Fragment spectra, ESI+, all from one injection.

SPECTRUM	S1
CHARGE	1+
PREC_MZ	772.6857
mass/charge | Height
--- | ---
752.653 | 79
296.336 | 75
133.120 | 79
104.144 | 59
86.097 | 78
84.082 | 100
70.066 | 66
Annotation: No confident match or formula. Retention 9.9 min. Energy setting: 35.

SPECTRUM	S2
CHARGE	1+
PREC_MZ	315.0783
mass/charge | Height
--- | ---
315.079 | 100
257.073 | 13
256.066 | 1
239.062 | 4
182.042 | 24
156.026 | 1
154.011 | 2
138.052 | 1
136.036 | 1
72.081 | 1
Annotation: Level 2: EDTA | C10H16N2O8 | [M+Na]+ | O=C(O)CN(CCN(CC(=O)O)CC(=O)O)CC(=O)O Isomers are not excluded. Retention 10.3 min. Energy setting: 35.
Annotated peaks: 315.079 precursor | 257.073 C8H14N2NaO6+ (loss of C2H2O2) | 239.062 C8H12N2NaO5+ (loss of C2H4O3) | 182.042 C6H9NNaO4+ | 156.026 C4H7NNaO4+ | 154.011 C4H5NNaO4+ | 138.052 C5H9NNaO2+ | 72.081 C4H10N+

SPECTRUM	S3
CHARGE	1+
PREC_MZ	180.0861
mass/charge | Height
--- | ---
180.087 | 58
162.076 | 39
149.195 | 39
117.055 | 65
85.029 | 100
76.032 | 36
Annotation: Ion formula C6H14NO5+; adduct and structure open. Retention 8.5 min. Energy setting: 35.
Annotated peaks: 180.087 precursor | 162.076 C6H12NO4+ (loss of H2O) | 117.055 C5H9O3+ (loss of CH5NO2) | 85.029 C4H5O2+ (loss of C2H9NO3)

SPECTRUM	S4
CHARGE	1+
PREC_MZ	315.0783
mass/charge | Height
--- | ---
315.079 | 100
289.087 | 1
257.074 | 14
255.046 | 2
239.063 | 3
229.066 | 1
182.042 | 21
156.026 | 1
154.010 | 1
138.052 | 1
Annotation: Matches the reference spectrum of EDTA. Formula C10H16N2O8, ion [M+Na]+, structure O=C(O)CN(CCN(CC(=O)O)CC(=O)O)CC(=O)O. Retention 9.9 min. Energy setting: 35.
Annotated peaks: 315.079 precursor | 257.074 C8H14N2NaO6+ (loss of C2H2O2) | 239.063 C8H12N2NaO5+ (loss of C2H4O3) | 182.042 C6H9NNaO4+ | 156.026 C4H7NNaO4+ | 154.010 C4H5NNaO4+ | 138.052 C5H9NNaO2+

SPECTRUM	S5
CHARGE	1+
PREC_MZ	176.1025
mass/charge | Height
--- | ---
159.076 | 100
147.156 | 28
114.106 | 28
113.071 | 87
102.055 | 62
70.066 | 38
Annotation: No confident match or formula. Retention 9.3 min. Energy setting: 35.

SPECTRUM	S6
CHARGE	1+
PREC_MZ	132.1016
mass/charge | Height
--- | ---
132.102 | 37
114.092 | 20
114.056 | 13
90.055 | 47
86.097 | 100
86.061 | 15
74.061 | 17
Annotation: C6H14NO2+; most likely C6H13NO2 as [M+H]+. No structure assigned. Class: Carboxylic acids and derivatives. Retention 9.4 min. Energy setting: 35.
Chance of each structure for C6H13NO2 [M+H]+: Leucine, CC(C)CC(N)C(=O)O 0.27 | Isoleucine, CCC(C)C(N)C(=O)O 0.06 | other 0.67
Annotated peaks: 132.102 precursor | 114.092 C6H12NO+ (loss of H2O) | 90.055 C3H8NO2+ (loss of C3H6) | 86.097 C5H12N+ (loss of CH2O2) | 86.061 C4H8NO+ (loss of C2H6O) | 74.061 C3H8NO+ (loss of C3H6O)

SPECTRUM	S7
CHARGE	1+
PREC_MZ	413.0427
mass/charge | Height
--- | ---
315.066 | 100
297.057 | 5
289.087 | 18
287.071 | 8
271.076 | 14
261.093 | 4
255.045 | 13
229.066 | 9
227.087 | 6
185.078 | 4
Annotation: Not annotated. Retention 8.9 min. Energy setting: 35.

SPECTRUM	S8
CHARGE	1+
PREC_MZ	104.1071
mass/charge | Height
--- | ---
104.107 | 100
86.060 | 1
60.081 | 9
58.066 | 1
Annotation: Choline, C[N+](C)(C)CCO; C5H14NO, [M]+. No standard was run. Retention 9.3 min. Energy setting: 35.
Chance of each structure for C5H14NO [M]+: Choline, C[N+](C)(C)CCO 0.93 | other 0.07
Annotated peaks: 104.107 precursor | 60.081 C3H10N+ protonated trimethylamine | 58.066 C3H8N+ dimethyliminium

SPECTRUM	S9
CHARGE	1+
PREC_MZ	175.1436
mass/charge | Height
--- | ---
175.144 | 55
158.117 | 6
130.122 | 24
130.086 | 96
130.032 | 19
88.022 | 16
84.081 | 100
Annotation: C8H19N2O2+; most likely C8H18N2O2 as [M+H]+. No structure assigned. Retention 9.6 min. Energy setting: 35.
Chance of each structure for C8H18N2O2 [M+H]+: N6,N6-Dimethyllysine, CN(C)CCCCC(N)C(=O)O 0.38 | 2-amino-6-(ethylamino)hexanoic acid, CCNCCCCC(N)C(=O)O 0.05 | other 0.57
Annotated peaks: 175.144 precursor | 158.117 C8H16NO2+ (loss of NH3) | 130.122 C7H16NO+ (loss of CH3NO) | 130.086 C6H12NO2+ (loss of C2H7N) | 84.081 C5H10N+ (loss of C3H9NO2)

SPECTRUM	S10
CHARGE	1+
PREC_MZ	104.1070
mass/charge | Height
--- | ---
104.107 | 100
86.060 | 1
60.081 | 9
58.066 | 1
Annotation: Choline, C[N+](C)(C)CCO; C5H14NO, [M]+. No standard was run. Retention 9.7 min. Energy setting: 35.
Chance of each structure for C5H14NO [M]+: Choline, C[N+](C)(C)CCO 0.93 | other 0.07
Annotated peaks: 104.107 precursor | 60.081 C3H10N+ protonated trimethylamine | 58.066 C3H8N+ dimethyliminium

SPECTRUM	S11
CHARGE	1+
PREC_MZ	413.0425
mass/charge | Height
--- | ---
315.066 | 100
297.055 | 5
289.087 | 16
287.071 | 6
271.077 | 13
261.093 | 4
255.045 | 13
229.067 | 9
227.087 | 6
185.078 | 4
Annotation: No confident match or formula. Retention 9.3 min. Energy setting: 35.

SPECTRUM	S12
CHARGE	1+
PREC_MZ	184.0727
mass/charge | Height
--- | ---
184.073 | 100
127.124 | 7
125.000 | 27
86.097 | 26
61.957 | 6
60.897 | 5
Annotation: Ion formula C5H15NO4P+; adduct and structure open. Retention 8.6 min. Energy setting: 35.
Annotated peaks: 184.073 precursor | 125.000 C2H6O4P+ (loss of C3H9N) | 86.097 C5H12N+ (loss of H3PO4)

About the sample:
Species: Mus musculus
Mass spectrometer: Thermo Q Exactive Orbitrap
Health: normal pregnancy (euglycemic)
Treatment: 13C-glucose infusion of dam for 3 hours
Material: maternal serum
Time: embryonic day 15
Genotype: wild type dam
Sample: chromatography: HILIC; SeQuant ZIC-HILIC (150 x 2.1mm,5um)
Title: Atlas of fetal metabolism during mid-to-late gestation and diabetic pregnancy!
